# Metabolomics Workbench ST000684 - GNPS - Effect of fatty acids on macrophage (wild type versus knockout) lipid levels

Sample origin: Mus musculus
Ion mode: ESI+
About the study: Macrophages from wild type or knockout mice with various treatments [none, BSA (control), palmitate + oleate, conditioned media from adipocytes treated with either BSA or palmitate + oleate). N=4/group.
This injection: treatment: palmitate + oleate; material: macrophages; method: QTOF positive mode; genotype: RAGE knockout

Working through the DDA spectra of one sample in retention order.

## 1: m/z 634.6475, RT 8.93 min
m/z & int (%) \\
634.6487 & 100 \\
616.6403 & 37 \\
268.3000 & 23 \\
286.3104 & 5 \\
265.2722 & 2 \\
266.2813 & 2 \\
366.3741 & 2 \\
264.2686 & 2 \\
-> Composition C42H84NO2+; not identified further.
Fragment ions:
  264.2686 C18H34N+
  268.3000 C18H38N+
  286.3104 C18H40NO+
  366.3741 C24H48NO+
  616.6403 C42H82NO+ (loss of H2O)
  634.6487 precursor

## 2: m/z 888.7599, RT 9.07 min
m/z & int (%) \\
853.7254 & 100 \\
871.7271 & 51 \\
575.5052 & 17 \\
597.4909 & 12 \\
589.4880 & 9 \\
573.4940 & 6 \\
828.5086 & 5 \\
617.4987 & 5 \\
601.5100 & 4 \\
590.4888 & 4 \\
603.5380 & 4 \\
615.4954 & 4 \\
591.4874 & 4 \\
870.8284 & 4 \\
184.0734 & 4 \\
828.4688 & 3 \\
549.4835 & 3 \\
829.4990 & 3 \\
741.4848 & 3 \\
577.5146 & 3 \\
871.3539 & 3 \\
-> Likely formula C55H98O7 ([M+NH4]+, ion C55H102NO7+). Likely class: Glycerolipids.
Fragment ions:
  575.5052 C37H67O4+
  603.5380 C39H71O4+
  853.7254 C55H97O6+ (loss of H2O + NH3)

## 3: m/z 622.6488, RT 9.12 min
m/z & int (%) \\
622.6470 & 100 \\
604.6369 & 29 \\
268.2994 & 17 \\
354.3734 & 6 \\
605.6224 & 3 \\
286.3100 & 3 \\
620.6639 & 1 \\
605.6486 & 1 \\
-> Likely formula C41H83NO2 ([M+H]+, ion C41H84NO2+). Likely class: Fatty Acyls.
Fragment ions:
  268.2994 C18H38N+
  286.3100 C18H40NO+
  354.3734 C23H48NO+
  604.6369 C41H82NO+ (loss of H2O)
  605.6224 C41H81O2+ (loss of NH3)
  622.6470 precursor
Ranked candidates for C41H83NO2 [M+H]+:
  CCCCCCCCCCCCCCCCCCCCCCC(=O)NC(C)C(O)CCCCCCCCCCCCCCC (in silico), p=0.19
  none of these, p=0.81

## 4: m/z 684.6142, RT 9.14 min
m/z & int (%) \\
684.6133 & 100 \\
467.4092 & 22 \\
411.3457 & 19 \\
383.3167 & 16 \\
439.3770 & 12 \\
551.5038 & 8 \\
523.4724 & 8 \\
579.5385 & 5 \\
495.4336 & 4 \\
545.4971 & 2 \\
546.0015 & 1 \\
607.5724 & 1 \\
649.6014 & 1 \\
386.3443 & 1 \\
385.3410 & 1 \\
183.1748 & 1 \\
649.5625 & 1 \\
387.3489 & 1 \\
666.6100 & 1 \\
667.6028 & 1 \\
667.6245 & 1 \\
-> Composition C41H82NO6+; not identified further. Likely class: Glycerolipids.
Fragment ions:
  183.1748 C12H23O+
  383.3167 C23H43O4+
  411.3457 C25H47O4+
  439.3770 C27H51O4+
  467.4092 C29H55O4+
  523.4724 C33H63O4+ (loss of C8H19NO2)
  551.5038 C35H67O4+ (loss of C6H15NO2)
  684.6133 precursor

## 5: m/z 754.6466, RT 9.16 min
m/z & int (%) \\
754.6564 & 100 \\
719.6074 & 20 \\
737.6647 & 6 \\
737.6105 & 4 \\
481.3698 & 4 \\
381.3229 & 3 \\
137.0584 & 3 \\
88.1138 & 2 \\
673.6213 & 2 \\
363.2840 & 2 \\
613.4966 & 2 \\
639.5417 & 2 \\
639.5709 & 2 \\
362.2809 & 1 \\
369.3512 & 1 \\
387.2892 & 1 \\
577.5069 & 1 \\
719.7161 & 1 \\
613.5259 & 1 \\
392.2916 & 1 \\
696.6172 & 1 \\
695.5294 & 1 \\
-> No annotation.

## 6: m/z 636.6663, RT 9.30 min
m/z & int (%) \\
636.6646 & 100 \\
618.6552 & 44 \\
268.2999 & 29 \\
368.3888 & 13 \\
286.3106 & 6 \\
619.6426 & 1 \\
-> Composition C42H86NO2+; not identified further.
Fragment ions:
  268.2999 C18H38N+
  286.3106 C18H40NO+
  368.3888 C24H50NO+
  618.6552 C42H84NO+ (loss of H2O)
  636.6646 precursor

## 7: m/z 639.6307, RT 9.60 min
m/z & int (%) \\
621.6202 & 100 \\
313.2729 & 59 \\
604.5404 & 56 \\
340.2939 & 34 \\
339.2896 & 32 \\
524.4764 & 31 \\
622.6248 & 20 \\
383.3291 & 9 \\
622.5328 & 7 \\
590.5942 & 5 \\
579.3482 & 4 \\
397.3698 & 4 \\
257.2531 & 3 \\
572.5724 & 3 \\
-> Composition C41H83O4+; not identified further.
Fragment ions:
  313.2729 C19H37O3+
  339.2896 C21H39O3+
  621.6202 C41H81O3+ (loss of H2O)

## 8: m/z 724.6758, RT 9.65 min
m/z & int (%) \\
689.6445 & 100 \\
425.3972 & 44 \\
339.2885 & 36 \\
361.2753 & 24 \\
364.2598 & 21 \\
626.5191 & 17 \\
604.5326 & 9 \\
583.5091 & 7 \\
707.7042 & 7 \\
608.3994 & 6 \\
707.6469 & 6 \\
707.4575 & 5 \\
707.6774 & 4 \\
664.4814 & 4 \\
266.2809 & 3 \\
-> Likely formula C45H86O5 ([M+NH4]+, ion C45H90NO5+).
Fragment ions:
  339.2885 C21H39O3+
  361.2753 C23H37O3+
  425.3972 C27H53O3+
  689.6445 C45H85O4+ (loss of H2O + NH3)

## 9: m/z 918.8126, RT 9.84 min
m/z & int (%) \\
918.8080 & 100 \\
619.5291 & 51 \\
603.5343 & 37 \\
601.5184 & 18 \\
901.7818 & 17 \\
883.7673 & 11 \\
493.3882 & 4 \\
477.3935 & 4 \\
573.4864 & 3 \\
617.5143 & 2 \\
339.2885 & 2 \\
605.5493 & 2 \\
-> Composition C57H108NO7+; not identified further.
Fragment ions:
  477.3935 C30H53O4+
  493.3882 C30H53O5+
  573.4864 C37H65O4+
  601.5184 C39H69O4+
  603.5343 C39H71O4+
  619.5291 C39H71O5+
  901.7818 C57H105O7+ (loss of NH3)
  918.8080 precursor

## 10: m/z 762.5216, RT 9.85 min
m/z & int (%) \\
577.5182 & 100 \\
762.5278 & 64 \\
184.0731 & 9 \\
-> Composition C40H77NO10P+; not identified further.
Fragment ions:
  184.0731 C5H15NO4P+
  577.5182 C37H69O4+ (loss of C3H8NO6P)
  762.5278 precursor

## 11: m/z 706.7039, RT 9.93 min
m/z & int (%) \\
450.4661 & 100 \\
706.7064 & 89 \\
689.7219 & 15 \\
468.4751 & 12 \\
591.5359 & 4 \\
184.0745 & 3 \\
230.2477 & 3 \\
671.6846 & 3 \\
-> Composition C46H92NO3+; not identified further. Likely class: Fatty Acyls.
Fragment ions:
  450.4661 C30H60NO+
  468.4751 C30H62NO2+
  706.7064 precursor

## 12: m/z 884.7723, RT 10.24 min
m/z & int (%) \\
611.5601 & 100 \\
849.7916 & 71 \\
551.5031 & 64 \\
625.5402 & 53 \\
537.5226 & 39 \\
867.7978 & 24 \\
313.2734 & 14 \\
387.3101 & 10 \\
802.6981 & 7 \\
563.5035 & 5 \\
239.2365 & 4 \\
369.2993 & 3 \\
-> Best ion formula, uncertain: C56H102NO6+.
Fragment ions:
  313.2734 C19H37O3+
  387.3101 C22H43O5+
  537.5226 C35H69O3+
  551.5031 C35H67O4+
  563.5035 C36H67O4+
  611.5601 C38H75O5+
  625.5402 C38H73O6+

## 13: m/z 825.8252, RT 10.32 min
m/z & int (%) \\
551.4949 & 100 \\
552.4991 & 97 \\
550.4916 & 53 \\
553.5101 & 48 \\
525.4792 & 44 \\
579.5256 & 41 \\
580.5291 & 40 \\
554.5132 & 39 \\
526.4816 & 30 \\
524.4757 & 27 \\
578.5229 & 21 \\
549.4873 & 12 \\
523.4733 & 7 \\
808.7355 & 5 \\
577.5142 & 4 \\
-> Unassigned.

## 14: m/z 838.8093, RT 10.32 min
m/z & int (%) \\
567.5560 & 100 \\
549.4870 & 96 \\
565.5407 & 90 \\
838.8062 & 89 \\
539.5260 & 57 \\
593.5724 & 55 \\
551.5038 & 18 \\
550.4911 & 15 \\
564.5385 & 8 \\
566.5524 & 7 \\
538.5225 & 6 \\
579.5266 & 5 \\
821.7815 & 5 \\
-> Not annotated.

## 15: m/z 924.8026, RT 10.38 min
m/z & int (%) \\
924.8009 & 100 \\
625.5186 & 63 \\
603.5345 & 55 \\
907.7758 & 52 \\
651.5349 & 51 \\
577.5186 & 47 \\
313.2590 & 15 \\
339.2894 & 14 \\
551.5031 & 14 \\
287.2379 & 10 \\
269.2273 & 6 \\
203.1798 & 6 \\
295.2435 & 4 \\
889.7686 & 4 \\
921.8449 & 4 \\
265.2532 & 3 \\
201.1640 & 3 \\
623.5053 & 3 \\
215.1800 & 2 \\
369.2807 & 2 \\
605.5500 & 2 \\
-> Composition C59H106NO6+; not identified further.
Fragment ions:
  201.1640 C15H21+
  203.1798 C15H23+
  265.2532 C18H33O+
  269.2273 C20H29+
  287.2379 C20H31O+
  295.2435 C22H31+
  339.2894 C21H39O3+
  551.5031 C35H67O4+
  577.5186 C37H69O4+
  603.5345 C39H71O4+
  623.5053 C41H67O4+
  625.5186 C41H69O4+
  651.5349 C43H71O4+
  889.7686 C59H101O5+ (loss of H2O + NH3)
  907.7758 C59H103O6+ (loss of NH3)
  924.8009 precursor

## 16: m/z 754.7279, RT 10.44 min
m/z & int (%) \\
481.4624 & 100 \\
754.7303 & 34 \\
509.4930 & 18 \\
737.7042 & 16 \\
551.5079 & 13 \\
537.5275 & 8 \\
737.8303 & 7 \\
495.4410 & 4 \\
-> Best ion formula, uncertain: C47H96NO5+.
Fragment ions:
  481.4624 C31H61O3+
  509.4930 C33H65O3+
  537.5275 C35H69O3+
  737.7042 C47H93O5+ (loss of NH3)
  754.7303 precursor

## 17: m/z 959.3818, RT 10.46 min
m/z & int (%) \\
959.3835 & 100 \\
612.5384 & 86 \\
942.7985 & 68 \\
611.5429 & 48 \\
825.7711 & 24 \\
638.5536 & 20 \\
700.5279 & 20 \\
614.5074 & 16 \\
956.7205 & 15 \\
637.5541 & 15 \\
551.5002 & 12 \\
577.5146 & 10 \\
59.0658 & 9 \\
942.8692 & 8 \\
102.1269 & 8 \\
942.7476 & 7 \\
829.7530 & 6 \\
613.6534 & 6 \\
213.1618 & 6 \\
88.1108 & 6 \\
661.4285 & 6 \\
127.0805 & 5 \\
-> No annotation.

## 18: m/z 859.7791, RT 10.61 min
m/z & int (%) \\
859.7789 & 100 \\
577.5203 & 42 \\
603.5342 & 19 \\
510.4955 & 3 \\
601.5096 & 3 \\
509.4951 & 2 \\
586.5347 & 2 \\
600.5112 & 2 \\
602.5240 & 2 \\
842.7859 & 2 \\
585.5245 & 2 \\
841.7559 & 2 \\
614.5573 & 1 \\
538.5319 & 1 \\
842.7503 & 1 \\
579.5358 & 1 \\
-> Best ion formula, uncertain: C55H103O6+.
Fragment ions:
  509.4951 C33H65O3+
  577.5203 C37H69O4+
  585.5245 C39H69O3+
  603.5342 C39H71O4+
  859.7789 precursor

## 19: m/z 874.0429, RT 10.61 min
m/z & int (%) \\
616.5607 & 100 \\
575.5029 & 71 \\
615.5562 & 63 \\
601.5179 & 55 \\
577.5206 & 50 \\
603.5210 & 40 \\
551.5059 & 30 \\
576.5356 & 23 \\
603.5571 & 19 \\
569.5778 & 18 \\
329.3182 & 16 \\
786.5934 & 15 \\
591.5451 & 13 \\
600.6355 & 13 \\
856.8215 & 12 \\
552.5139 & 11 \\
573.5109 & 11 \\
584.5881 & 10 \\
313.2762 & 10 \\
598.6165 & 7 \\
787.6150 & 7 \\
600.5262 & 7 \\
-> Not annotated.

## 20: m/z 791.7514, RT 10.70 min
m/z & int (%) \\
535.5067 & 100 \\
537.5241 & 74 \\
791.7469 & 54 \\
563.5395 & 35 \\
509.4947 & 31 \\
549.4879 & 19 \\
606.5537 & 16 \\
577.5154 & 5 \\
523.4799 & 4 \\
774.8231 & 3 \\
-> Likely formula C51H98O5 ([M+H]+, ion C51H99O5+).
Fragment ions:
  509.4947 C33H65O3+
  535.5067 C35H67O3+
  537.5241 C35H69O3+
  549.4879 C35H65O4+
  563.5395 C37H71O3+
  577.5154 C37H69O4+
  791.7469 precursor

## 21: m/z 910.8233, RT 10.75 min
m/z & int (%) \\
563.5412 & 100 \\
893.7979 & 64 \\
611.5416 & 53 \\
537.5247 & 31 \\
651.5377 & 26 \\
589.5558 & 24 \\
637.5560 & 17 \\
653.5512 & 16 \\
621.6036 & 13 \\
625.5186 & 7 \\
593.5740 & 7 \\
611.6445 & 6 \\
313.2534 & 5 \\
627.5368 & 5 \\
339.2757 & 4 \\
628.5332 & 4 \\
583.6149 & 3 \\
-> Best ion formula, uncertain: C59H108NO5+.
Fragment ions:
  313.2534 C22H33O+
  537.5247 C35H69O3+
  563.5412 C37H71O3+
  589.5558 C39H73O3+
  611.5416 C41H71O3+
  625.5186 C41H69O4+
  627.5368 C41H71O4+
  637.5560 C43H73O3+
  653.5512 C43H73O4+
  893.7979 C59H105O5+ (loss of NH3)

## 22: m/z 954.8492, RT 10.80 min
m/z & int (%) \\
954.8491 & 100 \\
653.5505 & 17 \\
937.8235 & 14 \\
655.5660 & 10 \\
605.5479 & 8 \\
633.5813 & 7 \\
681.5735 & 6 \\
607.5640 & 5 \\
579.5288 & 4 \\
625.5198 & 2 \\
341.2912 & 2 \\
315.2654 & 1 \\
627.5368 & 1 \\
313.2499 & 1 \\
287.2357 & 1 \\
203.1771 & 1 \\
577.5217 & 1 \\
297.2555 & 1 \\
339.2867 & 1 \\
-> Composition C61H112NO6+; not identified further. Likely class: Glycerolipids.
Fragment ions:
  287.2357 C20H31O+
  605.5479 C39H73O4+
  607.5640 C39H75O4+
  625.5198 C41H69O4+
  627.5368 C41H71O4+
  633.5813 C41H77O4+
  653.5505 C43H73O4+
  655.5660 C43H75O4+
  681.5735 C44H75NO4+•
  937.8235 C61H109O6+ (loss of NH3)
  954.8491 precursor

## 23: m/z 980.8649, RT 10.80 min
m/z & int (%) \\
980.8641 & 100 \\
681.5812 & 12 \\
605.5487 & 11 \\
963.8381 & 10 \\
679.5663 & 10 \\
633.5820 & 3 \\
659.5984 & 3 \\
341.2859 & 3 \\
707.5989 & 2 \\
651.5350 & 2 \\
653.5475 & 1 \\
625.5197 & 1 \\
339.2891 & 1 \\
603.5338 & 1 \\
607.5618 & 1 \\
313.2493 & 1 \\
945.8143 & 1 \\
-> Level 3: TG 60:6 | C63H110O6 | [M+NH4]+.
Fragment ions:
  339.2891 C21H39O3+
  341.2859 C24H37O+
  603.5338 C39H71O4+
  605.5487 C39H73O4+
  607.5618 C39H75O4+
  625.5197 C41H69O4+
  633.5820 C41H77O4+
  651.5350 C43H71O4+
  653.5475 C43H73O4+
  659.5984 C43H79O4+
  679.5663 C45H75O4+
  681.5812 C45H77O4+
  707.5989 C47H79O4+
  963.8381 C63H111O6+ (loss of NH3)
  980.8641 precursor

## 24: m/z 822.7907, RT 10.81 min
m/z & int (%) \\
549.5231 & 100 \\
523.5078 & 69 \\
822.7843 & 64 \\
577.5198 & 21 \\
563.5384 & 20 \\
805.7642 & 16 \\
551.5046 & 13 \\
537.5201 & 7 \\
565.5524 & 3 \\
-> Best ion formula, uncertain: C52H104NO5+.
Fragment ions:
  523.5078 C34H67O3+
  549.5231 C36H69O3+
  551.5046 C35H67O4+
  563.5384 C37H71O3+
  805.7642 C52H101O5+ (loss of NH3)
  822.7843 precursor

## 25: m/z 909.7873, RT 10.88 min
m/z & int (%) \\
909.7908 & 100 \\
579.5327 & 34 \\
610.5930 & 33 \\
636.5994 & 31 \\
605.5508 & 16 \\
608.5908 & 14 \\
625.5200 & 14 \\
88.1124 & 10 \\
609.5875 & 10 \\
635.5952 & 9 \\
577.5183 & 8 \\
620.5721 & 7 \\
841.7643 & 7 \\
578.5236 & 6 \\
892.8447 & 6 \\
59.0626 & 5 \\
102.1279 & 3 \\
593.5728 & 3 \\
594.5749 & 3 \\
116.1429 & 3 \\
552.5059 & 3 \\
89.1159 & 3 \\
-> Best ion formula, uncertain: C57H106NaO6+.
Fragment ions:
  608.5908 C43H76O+•
  625.5200 C39H70NaO4+
  909.7908 precursor
